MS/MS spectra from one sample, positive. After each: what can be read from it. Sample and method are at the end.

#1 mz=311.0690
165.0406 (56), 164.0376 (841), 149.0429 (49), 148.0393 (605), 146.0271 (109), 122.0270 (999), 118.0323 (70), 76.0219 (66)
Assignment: C13H15N2O5S+; most likely C13H14N2O5S as [M+H]+. No structure assigned. Likely class: Carboxylic acids and derivatives. Eluted at 2.3 min.
Annotated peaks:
164.0376 C5H10NO3S+
148.0393 C8H6NO2+
146.0271 C5H8NO2S+
122.0270 C3H8NO2S+
118.0323 C4H8NOS+
76.0219 C2H6NS+

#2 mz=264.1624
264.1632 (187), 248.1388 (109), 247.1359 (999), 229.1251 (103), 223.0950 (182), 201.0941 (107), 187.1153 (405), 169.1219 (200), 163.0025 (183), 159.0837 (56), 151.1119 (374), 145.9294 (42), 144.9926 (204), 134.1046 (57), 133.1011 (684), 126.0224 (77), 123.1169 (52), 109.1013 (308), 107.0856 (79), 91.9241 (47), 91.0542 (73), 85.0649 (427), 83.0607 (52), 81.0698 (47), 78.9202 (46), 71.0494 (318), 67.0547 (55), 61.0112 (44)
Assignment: Ion formula probably C12H26NO3S+. Eluted at 2.2 min.
Annotated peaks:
264.1632 C12H26NO3S+ precursor
247.1359 C12H23O3S+ loss of NH3
229.1251 C12H21O2S+ loss of H2O + NH3
201.0941 C10H17O2S+ loss of C2H9NO
187.1153 C10H19OS+ loss of C2H7NO2
169.1219 C10H17O2+ loss of C2H9NOS
159.0837 C8H15OS+
151.1119 C10H15O+
133.1011 C10H13+
123.1169 C9H15+
109.1013 C8H13+
107.0856 C8H11+
91.0542 C7H7+
85.0649 C5H9O+
81.0698 C6H9+
71.0494 C4H7O+
67.0547 C5H7+
61.0112 C2H5S+

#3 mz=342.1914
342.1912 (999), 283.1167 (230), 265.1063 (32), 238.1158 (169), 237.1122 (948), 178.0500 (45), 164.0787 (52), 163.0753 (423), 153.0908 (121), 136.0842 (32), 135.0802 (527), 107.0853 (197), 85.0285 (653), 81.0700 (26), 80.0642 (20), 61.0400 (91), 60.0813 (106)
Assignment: acylcarnitine; CAR 10:3;O2; C17H27NO6; [M+H]+. Eluted at 2.4 min.
Annotated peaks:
342.1912 C17H28NO6+ precursor
283.1167 C14H19O6+ loss of C3H9N
237.1122 C13H17O4+
178.0500 C9H8NO3+
163.0753 C10H11O2+
153.0908 C9H13O2+
135.0802 C9H11O+
107.0853 C8H11+
85.0285 C4H5O2+
60.0813 C3H10N+

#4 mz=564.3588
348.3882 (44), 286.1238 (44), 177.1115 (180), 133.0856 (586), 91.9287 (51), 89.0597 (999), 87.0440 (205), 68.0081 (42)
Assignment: dodecaethylene glycol, OCCOCCOCCOCCOCCOCCOCCOCCOCCOCCOCCOCCO; C24H50O13, [M+NH4]+. No standard was run. Likely class: Organooxygen compounds. Eluted at 2.4 min.
Annotated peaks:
177.1115 C8H17O4+ (piece *CCOCCOCCOCCO)
133.0856 C6H13O3+ (piece *CCOCCOCCO)
89.0597 C4H9O2+ (piece *CCOCCO)
87.0440 C4H7O2+
Ranked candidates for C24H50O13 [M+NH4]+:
0.96 dodecaethylene glycol, OCCOCCOCCOCCOCCOCCOCCOCCOCCOCCOCCOCCO
0.04 not listed

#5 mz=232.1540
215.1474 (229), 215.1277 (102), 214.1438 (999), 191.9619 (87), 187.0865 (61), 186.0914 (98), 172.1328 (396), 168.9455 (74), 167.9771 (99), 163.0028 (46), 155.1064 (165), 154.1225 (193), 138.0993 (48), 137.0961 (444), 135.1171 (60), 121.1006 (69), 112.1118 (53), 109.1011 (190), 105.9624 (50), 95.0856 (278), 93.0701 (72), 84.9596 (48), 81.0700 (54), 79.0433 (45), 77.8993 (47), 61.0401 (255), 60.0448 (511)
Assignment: The ion is C11H22NO4+. Eluted at 2.4 min.
Annotated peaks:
215.1277 C11H19O4+ loss of NH3
214.1438 C11H20NO3+ loss of H2O
172.1328 C9H18NO2+ loss of C2H4O2
155.1064 C9H15O2+ loss of C2H7NO2
154.1225 C9H16NO+ loss of C2H6O3
137.0961 C9H13O+ loss of C2H9NO3
135.1171 C10H15+ loss of CH7NO4
121.1006 C9H13+
112.1118 C7H14N+
109.1011 C8H13+
95.0856 C7H11+
93.0701 C7H9+
81.0700 C6H9+
60.0448 C2H6NO+

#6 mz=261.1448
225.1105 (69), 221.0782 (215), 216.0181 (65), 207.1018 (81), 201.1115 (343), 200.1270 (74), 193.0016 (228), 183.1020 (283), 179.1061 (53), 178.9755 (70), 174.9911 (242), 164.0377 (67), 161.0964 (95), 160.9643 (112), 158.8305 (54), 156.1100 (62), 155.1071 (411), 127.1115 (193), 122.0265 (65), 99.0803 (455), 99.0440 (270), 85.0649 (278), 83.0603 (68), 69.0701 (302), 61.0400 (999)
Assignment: C11H21N2O5+; most likely C11H20N2O5 as [M+H]+. No structure assigned. Eluted at 2.2 min.
Annotated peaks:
201.1115 C10H17O4+ loss of CH4N2O
200.1270 C10H18NO3+ loss of CH3NO2
183.1020 C10H15O3+ loss of CH6N2O2
155.1071 C9H15O2+
127.1115 C8H15O+
99.0803 C6H11O+
99.0440 C5H7O2+
85.0649 C5H9O+
83.0603 C4H7N2+
69.0701 C5H9+

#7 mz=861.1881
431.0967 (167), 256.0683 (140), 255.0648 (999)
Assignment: The ion is C42H37O20+. Eluted at 2.2 min.
Annotated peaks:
431.0967 C21H19O10+
255.0648 C15H11O4+
Ranked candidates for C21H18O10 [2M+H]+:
0.13 O=C(O)C1OC(Oc2cc(O)c3c(=O)cc(-c4ccccc4)oc3c2)C(O)C(O)C1O
0.11 daidzein-7-o-glucuronide, O=C(O)C1OC(Oc2ccc3c(=O)c(-c4ccc(O)cc4)coc3c2)C(O)C(O)C1O
0.04 Daidzein 4'-O-glucuronide, O=C(O)C1OC(Oc2ccc(-c3coc4cc(O)ccc4c3=O)cc2)C(O)C(O)C1O
0.72 not listed

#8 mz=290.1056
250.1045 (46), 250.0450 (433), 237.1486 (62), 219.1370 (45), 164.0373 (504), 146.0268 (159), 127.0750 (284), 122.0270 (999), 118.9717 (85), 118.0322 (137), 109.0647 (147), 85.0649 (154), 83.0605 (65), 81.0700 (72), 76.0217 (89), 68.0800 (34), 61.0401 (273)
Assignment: C12H20NO5S+; most likely C12H19NO5S as [M+H]+. No structure assigned. Likely class: Carboxylic acids and derivatives. Eluted at 2.3 min.
Annotated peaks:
164.0373 C5H10NO3S+
146.0268 C5H8NO2S+
127.0750 C7H11O2+
122.0270 C3H8NO2S+
118.0322 C4H8NOS+
109.0647 C7H9O+
85.0649 C5H9O+
81.0700 C6H9+
76.0217 C2H6NS+

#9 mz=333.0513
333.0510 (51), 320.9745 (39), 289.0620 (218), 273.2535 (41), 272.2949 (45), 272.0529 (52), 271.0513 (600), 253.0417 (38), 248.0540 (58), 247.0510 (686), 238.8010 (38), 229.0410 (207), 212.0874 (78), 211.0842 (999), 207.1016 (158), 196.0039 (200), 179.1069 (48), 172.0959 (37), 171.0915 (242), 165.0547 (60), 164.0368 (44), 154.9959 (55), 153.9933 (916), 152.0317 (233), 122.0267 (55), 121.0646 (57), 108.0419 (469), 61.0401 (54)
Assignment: C13H14N2NaO5S+; most likely C13H14N2O5S as [M+Na]+. No structure assigned. Eluted at 2.3 min.
Annotated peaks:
333.0510 C13H14N2NaO5S+ precursor
289.0620 C12H14N2NaO3S+ loss of CO2
271.0513 C12H12N2NaO2S+ loss of CH2O3
247.0510 C10H12N2NaO2S+ loss of C3H2O3
229.0410 C10H10N2NaOS+
211.0842 C11H12N2NaO+
196.0039 C6H7NNaO3S+
171.0915 C11H11N2+
165.0547 C9H9O3+
153.9933 C4H5NNaO2S+
152.0317 C5H7NNaO3+
122.0267 C3H8NO2S+
121.0646 C8H9O+
108.0419 C4H7NNaO+

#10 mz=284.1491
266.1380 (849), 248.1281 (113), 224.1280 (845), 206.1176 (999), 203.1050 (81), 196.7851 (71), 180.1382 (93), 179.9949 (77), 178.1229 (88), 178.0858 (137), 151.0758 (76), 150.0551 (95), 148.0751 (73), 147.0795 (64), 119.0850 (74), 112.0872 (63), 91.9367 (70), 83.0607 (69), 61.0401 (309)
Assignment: C14H22NO5+; most likely C14H21NO5 as [M+H]+. No structure assigned. Eluted at 2.4 min.
Annotated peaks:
266.1380 C14H20NO4+ loss of H2O
248.1281 C14H18NO3+ loss of 2 H2O
224.1280 C12H18NO3+ loss of C2H4O2
206.1176 C12H16NO2+ loss of C2H6O3
180.1382 C11H18NO+
178.1229 C11H16NO+
178.0858 C10H12NO2+
151.0758 C9H11O2+
150.0551 C8H8NO2+
148.0751 C9H10NO+
147.0795 C10H11O+
119.0850 C9H11+

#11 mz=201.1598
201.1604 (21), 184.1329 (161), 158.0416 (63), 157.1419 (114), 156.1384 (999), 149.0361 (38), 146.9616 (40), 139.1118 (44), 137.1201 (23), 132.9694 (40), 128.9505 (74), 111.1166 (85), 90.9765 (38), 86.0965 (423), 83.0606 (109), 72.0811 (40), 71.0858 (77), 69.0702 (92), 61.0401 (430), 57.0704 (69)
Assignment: C10H21N2O2+; most likely C10H20N2O2 as [M+H]+. No structure assigned. Eluted at 2.3 min.
Annotated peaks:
201.1604 C10H21N2O2+ precursor
184.1329 C10H18NO2+ loss of NH3
156.1384 C9H18NO+ loss of CH3NO
139.1118 C9H15O+ loss of CH6N2O
111.1166 C8H15+ loss of C2H6N2O2
86.0965 C5H12N+
83.0606 C4H7N2+
72.0811 C4H10N+
71.0858 C5H11+
69.0702 C5H9+
57.0704 C4H9+

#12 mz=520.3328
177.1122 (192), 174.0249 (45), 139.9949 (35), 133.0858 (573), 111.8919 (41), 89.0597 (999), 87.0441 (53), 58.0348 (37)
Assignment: undecaethylene glycol, OCCOCCOCCOCCOCCOCCOCCOCCOCCOCCOCCO; C22H46O12, [M+NH4]+. No standard was run. Likely class: Organooxygen compounds. Eluted at 2.3 min.
Annotated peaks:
177.1122 C8H17O4+ (piece *CCOCCOCCOCCO)
174.0249 C2H8NO8+
133.0858 C6H13O3+ (piece *CCOCCOCCO)
89.0597 C4H9O2+ (piece *CCOCCO)
87.0441 C4H7O2+
Ranked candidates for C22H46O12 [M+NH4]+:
0.95 undecaethylene glycol, OCCOCCOCCOCCOCCOCCOCCOCCOCCOCCOCCO
0.05 not listed

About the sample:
Source: Rattus norvegicus
MS platform: Q Exactive
Preparation in this study: Thermo Q Exactive, C18 reversed-phase UHPLC, positive polarity LC-MS/MS, 5 uL injection.
Study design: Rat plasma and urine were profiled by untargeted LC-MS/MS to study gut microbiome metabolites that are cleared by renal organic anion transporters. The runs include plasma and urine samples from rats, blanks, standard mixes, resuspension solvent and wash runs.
This injection: material: urine; method: C18 RP-UHPLC, Q Exactive, positive mode
Tags: Urine, Plasma, metabolomics
